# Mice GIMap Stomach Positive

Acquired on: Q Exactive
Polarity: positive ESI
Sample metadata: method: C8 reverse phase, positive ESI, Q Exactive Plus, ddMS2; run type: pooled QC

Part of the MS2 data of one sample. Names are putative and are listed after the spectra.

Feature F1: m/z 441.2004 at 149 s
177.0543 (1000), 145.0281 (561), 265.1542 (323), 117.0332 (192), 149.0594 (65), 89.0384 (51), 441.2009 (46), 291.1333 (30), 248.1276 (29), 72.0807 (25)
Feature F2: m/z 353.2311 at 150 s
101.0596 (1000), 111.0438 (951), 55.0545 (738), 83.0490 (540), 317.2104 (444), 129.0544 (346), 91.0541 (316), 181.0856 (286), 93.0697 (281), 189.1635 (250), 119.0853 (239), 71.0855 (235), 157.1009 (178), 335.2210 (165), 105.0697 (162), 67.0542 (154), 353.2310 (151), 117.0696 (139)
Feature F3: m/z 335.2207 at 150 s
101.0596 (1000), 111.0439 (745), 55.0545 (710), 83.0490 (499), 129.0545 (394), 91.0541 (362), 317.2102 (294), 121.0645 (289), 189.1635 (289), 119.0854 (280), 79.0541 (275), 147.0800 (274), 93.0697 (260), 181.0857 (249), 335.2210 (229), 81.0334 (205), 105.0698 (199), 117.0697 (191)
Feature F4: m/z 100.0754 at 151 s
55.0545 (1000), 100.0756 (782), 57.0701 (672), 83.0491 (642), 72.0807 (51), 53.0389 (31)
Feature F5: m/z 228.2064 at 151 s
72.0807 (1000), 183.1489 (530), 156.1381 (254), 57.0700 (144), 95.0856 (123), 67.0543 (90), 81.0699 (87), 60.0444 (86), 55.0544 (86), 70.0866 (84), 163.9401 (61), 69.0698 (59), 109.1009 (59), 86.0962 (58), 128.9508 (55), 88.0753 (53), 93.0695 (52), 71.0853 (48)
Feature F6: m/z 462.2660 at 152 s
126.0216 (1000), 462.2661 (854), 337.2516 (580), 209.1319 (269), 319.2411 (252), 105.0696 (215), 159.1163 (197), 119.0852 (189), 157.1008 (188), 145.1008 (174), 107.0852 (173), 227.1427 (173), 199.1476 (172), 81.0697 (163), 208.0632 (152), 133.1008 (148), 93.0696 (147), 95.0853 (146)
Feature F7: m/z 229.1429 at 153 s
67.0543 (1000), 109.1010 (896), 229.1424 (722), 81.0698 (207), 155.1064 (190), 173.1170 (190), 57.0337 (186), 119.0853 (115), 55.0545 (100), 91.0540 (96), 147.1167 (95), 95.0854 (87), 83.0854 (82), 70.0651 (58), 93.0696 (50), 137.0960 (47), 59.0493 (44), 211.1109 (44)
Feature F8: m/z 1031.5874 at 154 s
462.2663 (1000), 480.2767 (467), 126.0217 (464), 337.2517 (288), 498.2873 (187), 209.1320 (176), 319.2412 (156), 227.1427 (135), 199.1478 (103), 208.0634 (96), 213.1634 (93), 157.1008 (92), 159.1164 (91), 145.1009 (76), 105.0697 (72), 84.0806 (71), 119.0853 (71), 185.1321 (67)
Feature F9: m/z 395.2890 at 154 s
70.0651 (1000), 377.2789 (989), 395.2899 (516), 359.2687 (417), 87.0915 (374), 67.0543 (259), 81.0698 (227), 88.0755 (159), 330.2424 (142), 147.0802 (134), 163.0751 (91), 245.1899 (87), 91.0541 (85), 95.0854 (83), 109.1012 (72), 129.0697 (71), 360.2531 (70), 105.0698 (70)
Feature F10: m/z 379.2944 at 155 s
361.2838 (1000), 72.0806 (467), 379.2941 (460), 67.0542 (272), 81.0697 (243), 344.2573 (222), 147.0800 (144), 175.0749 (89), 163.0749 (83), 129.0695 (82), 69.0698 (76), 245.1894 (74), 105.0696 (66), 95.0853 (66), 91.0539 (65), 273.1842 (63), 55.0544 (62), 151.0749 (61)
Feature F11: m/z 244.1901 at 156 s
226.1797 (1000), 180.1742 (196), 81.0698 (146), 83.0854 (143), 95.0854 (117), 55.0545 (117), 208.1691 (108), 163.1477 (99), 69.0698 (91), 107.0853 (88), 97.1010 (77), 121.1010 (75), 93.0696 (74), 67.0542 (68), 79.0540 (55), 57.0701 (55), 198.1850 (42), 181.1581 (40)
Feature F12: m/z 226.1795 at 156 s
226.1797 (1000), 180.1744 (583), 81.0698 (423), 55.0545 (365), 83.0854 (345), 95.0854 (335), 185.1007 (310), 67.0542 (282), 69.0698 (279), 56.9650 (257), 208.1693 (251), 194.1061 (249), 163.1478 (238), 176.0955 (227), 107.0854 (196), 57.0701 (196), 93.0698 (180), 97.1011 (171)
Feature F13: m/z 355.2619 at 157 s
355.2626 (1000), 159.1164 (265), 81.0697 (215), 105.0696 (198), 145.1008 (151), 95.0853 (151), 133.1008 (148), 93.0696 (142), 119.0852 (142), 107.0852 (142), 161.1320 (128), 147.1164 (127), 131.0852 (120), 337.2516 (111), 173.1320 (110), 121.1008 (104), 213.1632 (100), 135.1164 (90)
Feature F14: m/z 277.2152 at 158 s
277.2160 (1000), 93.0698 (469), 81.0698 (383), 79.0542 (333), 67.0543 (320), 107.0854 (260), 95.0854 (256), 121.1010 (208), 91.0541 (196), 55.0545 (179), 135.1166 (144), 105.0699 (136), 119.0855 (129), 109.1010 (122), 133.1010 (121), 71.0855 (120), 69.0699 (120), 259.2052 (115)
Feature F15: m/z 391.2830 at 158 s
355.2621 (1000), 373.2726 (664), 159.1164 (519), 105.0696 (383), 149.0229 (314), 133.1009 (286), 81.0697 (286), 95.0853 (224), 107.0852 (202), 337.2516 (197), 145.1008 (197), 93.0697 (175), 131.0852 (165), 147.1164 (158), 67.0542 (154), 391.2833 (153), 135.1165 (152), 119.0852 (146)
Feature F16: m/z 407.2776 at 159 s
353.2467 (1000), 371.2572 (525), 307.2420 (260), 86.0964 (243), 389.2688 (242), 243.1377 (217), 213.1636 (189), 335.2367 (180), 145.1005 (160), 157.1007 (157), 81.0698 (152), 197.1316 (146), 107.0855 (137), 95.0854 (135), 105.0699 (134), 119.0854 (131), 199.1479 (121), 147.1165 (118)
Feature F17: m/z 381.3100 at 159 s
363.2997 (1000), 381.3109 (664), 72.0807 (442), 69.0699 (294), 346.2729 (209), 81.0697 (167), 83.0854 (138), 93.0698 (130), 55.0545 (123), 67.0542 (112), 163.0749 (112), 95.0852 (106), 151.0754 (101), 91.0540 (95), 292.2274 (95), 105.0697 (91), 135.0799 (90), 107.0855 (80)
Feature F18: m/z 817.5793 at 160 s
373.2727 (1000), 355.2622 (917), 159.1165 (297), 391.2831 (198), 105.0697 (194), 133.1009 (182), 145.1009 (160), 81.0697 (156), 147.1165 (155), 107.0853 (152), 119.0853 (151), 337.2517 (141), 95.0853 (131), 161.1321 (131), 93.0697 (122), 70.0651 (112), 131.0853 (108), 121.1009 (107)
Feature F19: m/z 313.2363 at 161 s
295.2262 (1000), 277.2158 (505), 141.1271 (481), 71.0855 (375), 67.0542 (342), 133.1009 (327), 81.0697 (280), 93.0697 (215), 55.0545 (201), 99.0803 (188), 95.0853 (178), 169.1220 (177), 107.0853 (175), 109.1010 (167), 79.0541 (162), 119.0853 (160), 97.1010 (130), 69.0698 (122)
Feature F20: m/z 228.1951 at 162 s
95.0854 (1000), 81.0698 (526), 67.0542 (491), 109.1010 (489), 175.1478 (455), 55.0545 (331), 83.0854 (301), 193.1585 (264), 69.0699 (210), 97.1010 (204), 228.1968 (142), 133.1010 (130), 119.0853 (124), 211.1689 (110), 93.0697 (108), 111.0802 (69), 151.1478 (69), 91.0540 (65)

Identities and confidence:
F1 (441.2004): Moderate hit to Diferuloyl putrescine, COc1cc(C=CC(=O)NCCCCNC(=O)C=Cc2ccc(O)c(OC)c2)ccc1O; C24H28N2O6 as [M+H]+. The formula is firmer than the structure.
Assigned peaks: 117.0332 = C8H5O+ | 145.0281 = C9H5O2+ | 149.0594 = C9H9O2+ | 177.0543 = C10H9O3+ | 248.1276 = C14H18NO3+ | 265.1542 = C14H21N2O3+ | 291.1333 = C15H19N2O4+ | 441.2009 = C24H29N2O6+ precursor
F2 (353.2311): Ion formula C20H33O5+; adduct and structure open.
Assigned peaks: 55.0545 = C4H7+ | 67.0542 = C5H7+ | 71.0855 = C5H11+ | 83.0490 = C5H7O+ | 91.0541 = C7H7+ | 93.0697 = C7H9+ | 101.0596 = C5H9O2+ | 105.0697 = C8H9+ | 111.0438 = C6H7O2+ | 117.0696 = C9H9+ | 119.0853 = C9H11+ | 129.0544 = C6H9O3+ | 157.1009 = C12H13+ | 181.0856 = C10H13O3+ | 189.1635 = C14H21+ | 317.2104 = C20H29O3+ (loss of 2 H2O) | 335.2210 = C20H31O4+ (loss of H2O) | 353.2310 = C20H33O5+ precursor
F3 (335.2207): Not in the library, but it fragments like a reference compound (CCC=CCC(O)C=CC1C(O)CC2OC(=CCCCC(=O)O)CC21) offset by -15.9949 = -O. (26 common, 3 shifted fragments) Formula C20H30O4, [M+H]+. Likely change: one oxygen fewer (a deoxy form). The formula is firmer than the structure. Possibly an in-source product of F2.
Assigned peaks: 55.0545 = C4H7+ | 79.0541 = C6H7+ | 83.0490 = C5H7O+ | 91.0541 = C7H7+ | 93.0697 = C7H9+ | 101.0596 = C5H9O2+ | 105.0698 = C8H9+ | 111.0439 = C6H7O2+ | 117.0697 = C9H9+ | 119.0854 = C9H11+ | 121.0645 = C8H9O+ | 129.0545 = C6H9O3+ | 147.0800 = C10H11O+ | 181.0857 = C10H13O3+ | 317.2102 = C20H29O3+ (loss of H2O) | 335.2210 = C20H31O4+ precursor
F4 (100.0754): Ion formula C5H10NO+; adduct and structure open. Confidence 1.00.
Assigned peaks: 55.0545 = C4H7+ (loss of CH3NO) | 57.0701 = C4H9+ (loss of HNCO) | 72.0807 = C4H10N+ (loss of CO) | 83.0491 = C5H7O+ (loss of NH3) | 100.0756 = C5H10NO+ precursor
F5 (228.2064): Ion formula C12H26N3O+; adduct and structure open.
Assigned peaks: 55.0544 = C4H7+ | 57.0700 = C4H9+ | 60.0444 = C2H6NO+ | 67.0543 = C5H7+ | 69.0698 = C5H9+ | 71.0853 = C5H11+ | 72.0807 = C4H10N+ | 81.0699 = C6H9+ | 86.0962 = C5H12N+ | 88.0753 = C4H10NO+ | 93.0695 = C7H9+ | 95.0856 = C7H11+ | 109.1009 = C8H13+ | 156.1381 = C9H18NO+ (loss of C3H8N2) | 183.1489 = C10H19N2O+ (loss of C2H7N)
F6 (462.2660): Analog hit: Taurocholic acid | CC(CCC(=O)NCCS(=O)(=O)O)C1CCC2C3C(O)CC4CC(O)CCC4(C)C3CC(O)C12C | [M+H-2H2O]+ | delta -18.0106 | -H2O. (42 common, 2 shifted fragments) That gives C26H40NO4S+. Possibly an in-source product of F8.
Assigned peaks: 81.0697 = C6H9+ | 93.0696 = C7H9+ | 95.0853 = C7H11+ | 105.0696 = C8H9+ | 107.0852 = C8H11+ | 119.0852 = C9H11+ | 126.0216 = C2H8NO3S+ | 133.1008 = C10H13+ | 145.1008 = C11H13+ | 157.1008 = C12H13+ | 159.1163 = C12H15+ | 199.1476 = C15H19+ | 208.0632 = C7H14NO4S+ | 209.1319 = C16H17+ | 319.2411 = C24H31+ | 337.2516 = C24H33O+ | 462.2661 = C26H40NO4S+ precursor
F7 (229.1429): Ion C12H21O4+, likely [M+H]+ of C12H20O4; structure open.
Assigned peaks: 55.0545 = C4H7+ | 57.0337 = C3H5O+ | 59.0493 = C3H7O+ | 67.0543 = C5H7+ | 81.0698 = C6H9+ | 83.0854 = C6H11+ | 91.0540 = C7H7+ | 93.0696 = C7H9+ | 95.0854 = C7H11+ | 109.1010 = C8H13+ | 119.0853 = C9H11+ | 137.0960 = C9H13O+ (loss of C3H8O3) | 147.1167 = C11H15+ (loss of CH6O4) | 155.1064 = C9H15O2+ (loss of C3H6O2) | 173.1170 = C9H17O3+ (loss of C3H4O) | 229.1424 = C12H21O4+ precursor
F8 (1031.5874): Ion formula C52H91N2O14S2+; adduct and structure open. Class: Steroids and steroid derivatives. Confidence 1.00.
Assigned peaks: 84.0806 = C5H10N+ | 105.0697 = C8H9+ | 119.0853 = C9H11+ | 126.0217 = C2H8NO3S+ | 145.1009 = C11H13+ | 157.1008 = C12H13+ | 159.1164 = C12H15+ | 185.1321 = C14H17+ | 199.1478 = C15H19+ | 208.0634 = C7H14NO4S+ | 213.1634 = C16H21+ | 227.1427 = C16H19O+ | 462.2663 = C26H40NO4S+ | 480.2767 = C26H42NO5S+ | 498.2873 = C26H44NO6S+
Chance of each structure for C26H45NO7S [2M+H]+: Taurocholic acid, CC(CCC(=O)NCCS(=O)(=O)O)C1CCC2C3C(O)CC4CC(O)CCC4(C)C3CC(O)C12C: 30% | none of these: 70%
F9 (395.2890): Ion C22H39N2O4+, likely [M+H]+ of C22H38N2O4; structure open.
Assigned peaks: 67.0543 = C5H7+ | 70.0651 = C4H8N+ | 81.0698 = C6H9+ | 87.0915 = C4H11N2+ | 88.0755 = C4H10NO+ | 91.0541 = C7H7+ | 95.0854 = C7H11+ | 105.0698 = C8H9+ | 109.1012 = C8H13+ | 129.0697 = C10H9+ | 147.0802 = C10H11O+ | 163.0751 = C10H11O2+ | 245.1899 = C17H25O+ | 330.2424 = C21H32NO2+ (loss of CH7NO2) | 359.2687 = C22H35N2O2+ (loss of 2 H2O) | 360.2531 = C22H34NO3+ (loss of H2O + NH3) | 377.2789 = C22H37N2O3+ (loss of H2O) | 395.2899 = C22H39N2O4+ precursor
F10 (379.2944): Ion C22H39N2O3+, likely [M+H]+ of C22H38N2O3; structure open.
Assigned peaks: 55.0544 = C4H7+ | 67.0542 = C5H7+ | 69.0698 = C5H9+ | 72.0806 = C4H10N+ | 81.0697 = C6H9+ | 91.0539 = C7H7+ | 95.0853 = C7H11+ | 105.0696 = C8H9+ | 129.0695 = C10H9+ | 147.0800 = C10H11O+ | 151.0749 = C9H11O2+ | 163.0749 = C10H11O2+ | 175.0749 = C11H11O2+ | 245.1894 = C17H25O+ | 344.2573 = C22H34NO2+ (loss of H2O + NH3) | 361.2838 = C22H37N2O2+ (loss of H2O) | 379.2941 = C22H39N2O3+ precursor
F11 (244.1901): Ion C13H26NO3+, likely [M+H]+ of C13H25NO3; structure open. Class: Fatty Acyls.
Assigned peaks: 55.0545 = C4H7+ | 57.0701 = C4H9+ | 67.0542 = C5H7+ | 69.0698 = C5H9+ | 79.0540 = C6H7+ | 81.0698 = C6H9+ | 83.0854 = C6H11+ | 93.0696 = C7H9+ | 95.0854 = C7H11+ | 97.1010 = C7H13+ | 107.0853 = C8H11+ | 121.1010 = C9H13+ | 163.1477 = C12H19+ (loss of CH7NO3) | 180.1742 = C12H22N+ (loss of CH2O2 + H2O) | 198.1850 = C12H24NO+ (loss of CH2O2) | 208.1691 = C13H22NO+ (loss of 2 H2O) | 226.1797 = C13H24NO2+ (loss of H2O)
Chance of each structure for C13H25NO3 [M+H]+: 13-amino-13-oxotridecanoic acid, NC(=O)CCCCCCCCCCCC(=O)O (in silico): 21% | none of these: 79%
F12 (226.1795): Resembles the [M+H-H2O]+ spectrum of FA 13:1;O2 (m/z 227.1642); the precursor differs by +HN -O. 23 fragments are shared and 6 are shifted. Ion formula C13H24NO2+. The scaffold is a hypothesis. May be an in-source fragment of F11.
Assigned peaks: 55.0545 = C4H7+ | 57.0701 = C4H9+ | 67.0542 = C5H7+ | 69.0698 = C5H9+ | 81.0698 = C6H9+ | 83.0854 = C6H11+ | 93.0698 = C7H9+ | 95.0854 = C7H11+ | 97.1011 = C7H13+ | 107.0854 = C8H11+ | 163.1478 = C12H19+ (loss of CH5NO2) | 180.1744 = C12H22N+ (loss of CH2O2) | 226.1797 = C13H24NO2+ precursor
F13 (355.2619): Ion formula C24H35O2+; adduct and structure open. Class: Steroids and steroid derivatives.
Assigned peaks: 81.0697 = C6H9+ | 93.0696 = C7H9+ | 95.0853 = C7H11+ | 105.0696 = C8H9+ | 107.0852 = C8H11+ | 119.0852 = C9H11+ | 121.1008 = C9H13+ | 131.0852 = C10H11+ | 133.1008 = C10H13+ | 135.1164 = C10H15+ | 145.1008 = C11H13+ | 147.1164 = C11H15+ | 159.1164 = C12H15+ | 161.1320 = C12H17+ | 173.1320 = C13H17+ | 213.1632 = C16H21+ | 337.2516 = C24H33O+ (loss of H2O) | 355.2626 = C24H35O2+ precursor
F14 (277.2152): Formula only (level 4): ion C18H29O2+; adduct uncertain. Co-elutes with F19, which gives this ion as a fragment: possibly formed in the source.
Assigned peaks: 55.0545 = C4H7+ | 67.0543 = C5H7+ | 69.0699 = C5H9+ | 71.0855 = C5H11+ | 79.0542 = C6H7+ | 81.0698 = C6H9+ | 91.0541 = C7H7+ | 93.0698 = C7H9+ | 95.0854 = C7H11+ | 105.0699 = C8H9+ | 107.0854 = C8H11+ | 109.1010 = C8H13+ | 119.0855 = C9H11+ | 121.1010 = C9H13+ | 133.1010 = C10H13+ | 135.1166 = C10H15+ | 259.2052 = C18H27O+ (loss of H2O) | 277.2160 = C18H29O2+ precursor
F15 (391.2830): Ion formula C24H39O4+; adduct and structure open. Class: Steroids and steroid derivatives.
Assigned peaks: 67.0542 = C5H7+ | 81.0697 = C6H9+ | 93.0697 = C7H9+ | 95.0853 = C7H11+ | 105.0696 = C8H9+ | 107.0852 = C8H11+ | 119.0852 = C9H11+ | 131.0852 = C10H11+ | 133.1009 = C10H13+ | 135.1165 = C10H15+ | 145.1008 = C11H13+ | 147.1164 = C11H15+ | 149.0229 = C8H5O3+ | 159.1164 = C12H15+ | 337.2516 = C24H33O+ (loss of 3 H2O) | 355.2621 = C24H35O2+ (loss of 2 H2O) | 373.2726 = C24H37O3+ (loss of H2O) | 391.2833 = C24H39O4+ precursor
F16 (407.2776): [M+H]+, C24H38O5, OC(=O)CCC(C)C1CCC2C3C(O)CC4CC(O)CCC4(C)C3CC(=O)C12C, 3-alpha-7-beta-12-keto [level 2].
Assigned peaks: 81.0698 = C6H9+ | 95.0854 = C7H11+ | 105.0699 = C8H9+ | 107.0855 = C8H11+ | 119.0854 = C9H11+ | 145.1005 = C11H13+ | 147.1165 = C11H15+ | 157.1007 = C12H13+ | 197.1316 = C15H17+ | 199.1479 = C15H19+ | 213.1636 = C16H21+ | 307.2420 = C23H31+ | 335.2367 = C24H31O+ (loss of H8O4) | 353.2467 = C24H33O2+ (loss of 3 H2O) | 371.2572 = C24H35O3+ (loss of 2 H2O) | 389.2688 = C24H37O4+ (loss of H2O)
F17 (381.3100): Ion formula probably C22H41N2O3+. Confidence 0.56.
Assigned peaks: 55.0545 = C4H7+ | 67.0542 = C5H7+ | 69.0699 = C5H9+ | 72.0807 = C4H10N+ | 81.0697 = C6H9+ | 83.0854 = C6H11+ | 91.0540 = C7H7+ | 93.0698 = C7H9+ | 95.0852 = C7H11+ | 105.0697 = C8H9+ | 107.0855 = C8H11+ | 135.0799 = C9H11O+ | 151.0754 = C9H11O2+ | 163.0749 = C10H11O2+ | 292.2274 = C18H30NO2+ (loss of C4H11NO) | 346.2729 = C22H36NO2+ (loss of H2O + NH3) | 363.2997 = C22H39N2O2+ (loss of H2O) | 381.3109 = C22H41N2O3+ precursor
F18 (817.5793): [2M+H]+ of cholic acid (C24H40O5); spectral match. C12(C)CCC(O)CC1CC(O)C1C2CC(O)C2(C)C(C(C)CCC(=O)O)CCC12.
Assigned peaks: 81.0697 = C6H9+ | 93.0697 = C7H9+ | 95.0853 = C7H11+ | 105.0697 = C8H9+ | 107.0853 = C8H11+ | 119.0853 = C9H11+ | 121.1009 = C9H13+ | 131.0853 = C10H11+ | 133.1009 = C10H13+ | 145.1009 = C11H13+ | 147.1165 = C11H15+ | 159.1165 = C12H15+ | 161.1321 = C12H17+ | 337.2517 = C24H33O+ | 355.2622 = C24H35O2+ | 373.2727 = C24H37O3+
F19 (313.2363): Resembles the [M+H]+ spectrum of FA 18:3;O (m/z 295.2268); the precursor differs by +H2O. 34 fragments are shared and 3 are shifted. Ion formula C18H33O4+. Probably water added: a hydrated form, or a less dehydrated ion of the same compound; the site is not known. The link is tentative.
Assigned peaks: 55.0545 = C4H7+ | 67.0542 = C5H7+ | 69.0698 = C5H9+ | 71.0855 = C5H11+ | 79.0541 = C6H7+ | 81.0697 = C6H9+ | 93.0697 = C7H9+ | 95.0853 = C7H11+ | 97.1010 = C7H13+ | 99.0803 = C6H11O+ | 107.0853 = C8H11+ | 109.1010 = C8H13+ | 119.0853 = C9H11+ | 133.1009 = C10H13+ | 141.1271 = C9H17O+ | 169.1220 = C10H17O2+ | 277.2158 = C18H29O2+ (loss of 2 H2O) | 295.2262 = C18H31O3+ (loss of H2O)
F20 (228.1951): Ion formula C13H26NO2+; adduct and structure open. Confidence 1.00.
Assigned peaks: 55.0545 = C4H7+ | 67.0542 = C5H7+ | 69.0699 = C5H9+ | 81.0698 = C6H9+ | 83.0854 = C6H11+ | 91.0540 = C7H7+ | 93.0697 = C7H9+ | 95.0854 = C7H11+ | 97.1010 = C7H13+ | 109.1010 = C8H13+ | 111.0802 = C7H11O+ | 119.0853 = C9H11+ | 133.1010 = C10H13+ (loss of C3H13NO2) | 151.1478 = C11H19+ (loss of C2H7NO2) | 175.1478 = C13H19+ (loss of 2 H2O + NH3) | 193.1585 = C13H21O+ (loss of H2O + NH3) | 211.1689 = C13H23O2+ (loss of NH3) | 228.1968 = C13H26NO2+ precursor
